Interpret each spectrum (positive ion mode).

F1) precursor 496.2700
86.097 (3); 108.011 (3) C2H6NO2S+; 126.022 (100) C2H8NO3S+; 147.117 (2) C11H15+; 159.116 (3) C12H15+; 208.063 (2) C7H14NO4S+; 307.242 (2); 317.226 (6) C24H29+; 335.237 (13) C24H31O+; 353.247 (12) C24H33O2+;
371.260 (7); 460.252 (6) C26H38NO4S+ (2 H2O lost); 478.259 (5); 496.271 (3) C26H42NO6S+ precursor
-> Level 3: related to the [M+H-H2O]+ ion of taurohyocholic acid, CC(CCC(=O)NCCS(=O)(=O)O)C1CCC2C3C(O)C(O)C4CC(O)CCC4(C)C3CCC12C, with -H2 (-2.0157 Da). (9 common, 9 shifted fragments) Ion formula C26H42NO6S+. The formula is firmer than the structure. tR 4.0 min.

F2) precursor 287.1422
67.055 (4) C5H7+; 79.054 (5) C6H7+; 99.026 (6) C5H7S+; 107.086 (9) C8H11+; 109.101 (8) C8H13+; 116.017 (5) C4H6NOS+; 126.128 (32) C8H16N+; 141.074 (10) C8H13S+; 159.084 (4) C8H15OS+; 162.022 (9) C5H8NO3S+;
167.089 (11) C10H15S+; 184.116 (26) C10H18NS+; 184.133 (4) C10H18NO2+; 287.142 (100) C13H23N2O3S+ precursor
-> Best ion formula, uncertain: C13H23N2O3S+. Likely class: Carboxylic acids and derivatives. tR 3.1 min.

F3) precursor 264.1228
58.066 (13) C3H8N+; 82.065 (11) C5H8N+; 100.076 (63) C5H10NO+; 107.049 (8) C7H7O+; 119.049 (8) C8H7O+; 123.044 (39) C7H7O2+; 136.076 (11) C8H10NO+; 147.044 (30) C9H7O2+; 159.081 (8) C11H11O+; 165.055 (33) C9H9O3+ (C5H9NO lost);
176.107 (61) C11H14NO+ (C3H4O3 lost); 218.118 (64) C13H16NO2+ (CH2O2 lost); 222.113 (37) C12H16NO3+ (C2H2O lost); 264.123 (100) C14H18NO4+ precursor
-> C14H18NO4+; most likely C14H17NO4 as [M+H]+. No structure assigned. Likely class: Carboxylic acids and derivatives. tR 3.2 min.
Chance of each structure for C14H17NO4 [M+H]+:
- CC(=O)C=C(C)NC(Cc1ccc(O)cc1)C(=O)O (in silico): 0.11
- other: 0.89

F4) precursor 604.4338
60.081 (6) C3H10N+; 69.075 (3); 85.892 (4); 86.097 (18) C5H12N+; 104.107 (84) C5H14NO+; 132.858 (5); 184.073 (100) C5H15NO4P+; 407.259 (4)
-> LPC 24:2, C32H62NO7P, [M+H]+; lysophosphatidylcholine by its class-specific fragments. tR 7.8 min.

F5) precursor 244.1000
52.976 (2); 70.065 (3) C4H8N+; 86.097 (6) C5H12N+; 88.022 (4) C3H6NS+; 100.021 (4) C4H6NS+; 144.084 (7) C7H14NS+; 170.100 (41) C9H16NS+ (C2H2O3 lost); 198.094 (32) C10H16NOS+ (CH2O2 lost); 209.861 (3); 216.105 (22) C10H18NO2S+ (CO lost);
244.100 (100) C11H18NO3S+ precursor
-> C11H18NO3S+; most likely C11H17NO3S as [M+H]+. No structure assigned. tR 3.2 min.

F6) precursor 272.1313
68.050 (10) C4H6N+; 84.960 (12); 100.112 (11) C6H14N+; 123.117 (10) C9H15+; 132.011 (10) C4H6NO2S+; 170.100 (11) C9H16NS+; 172.043 (29) C7H10NO2S+; 187.079 (15) C9H15O2S+ (C4H7NO lost); 188.037 (12); 204.105 (41) C9H18NO2S+ (C4H4O lost);
226.127 (11); 228.105 (10) C11H18NO2S+ (C2H4O lost); 254.122 (63) C13H20NO2S+ (H2O lost); 272.130 (100) C13H22NO3S+ precursor
-> Composition C13H22NO3S+; not identified further. Likely class: Carboxylic acids and derivatives. tR 3.2 min.

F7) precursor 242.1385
95.086 (11) C7H11+; 106.869 (5); 123.081 (12) C8H11O+; 127.866 (5); 140.107 (6) C8H14NO+; 155.107 (13) C9H15O2+ (C3H5NO2 lost); 200.129 (100) C10H18NO3+ (C2H2O lost)
-> Best ion formula, uncertain: C12H20NO4+. Likely class: Carboxylic acids and derivatives. tR 3.5 min.

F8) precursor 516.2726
62.061 (16) C2H8NO+; 71.086 (100) C5H11+; 99.080 (67) C6H11O+; 117.070 (17) C9H9+; 119.086 (31) C9H11+; 145.101 (15) C11H13+; 151.112 (42) C10H15O+; 169.102 (17) C13H13+; 185.133 (47) C14H17+; 187.112 (50) C13H15O+;
203.143 (50) C14H19O+; 283.205 (35); 301.216 (18) C20H29O2+; 375.253 (72) C23H35O4+
-> Composition C25H43NO8P+; not identified further. Likely class: Glycerophospholipids. tR 5.1 min.

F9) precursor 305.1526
67.055 (5) C5H7+; 76.022 (18) C2H6NS+; 89.006 (5) C3H5OS+; 99.080 (4); 109.101 (8) C8H13+; 116.016 (3); 126.128 (4) C8H16N+; 127.112 (20) C8H15O+; 144.011 (4) C5H6NO2S+; 159.084 (100) C8H15OS+;
160.087 (5); 162.022 (24) C5H8NO3S+; 179.048 (24) C5H11N2O3S+; 287.142 (39) C13H23N2O3S+ (H2O lost)
-> C13H25N2O4S+; most likely C13H24N2O4S as [M+H]+. No structure assigned. Likely class: Carboxylic acids and derivatives. tR 3.1 min.
Chance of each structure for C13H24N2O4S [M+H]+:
- CCCCCC(=O)CCSCC(N)C(=O)NCC(=O)O (in silico): 0.22
- other: 0.78

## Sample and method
Sample origin: Mus musculus
Mass spectrometer: Q Exactive
Preparation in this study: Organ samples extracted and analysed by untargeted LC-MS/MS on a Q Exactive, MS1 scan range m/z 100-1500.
Sex: female
Data set: ABX 3D Mouse Plates 22-28
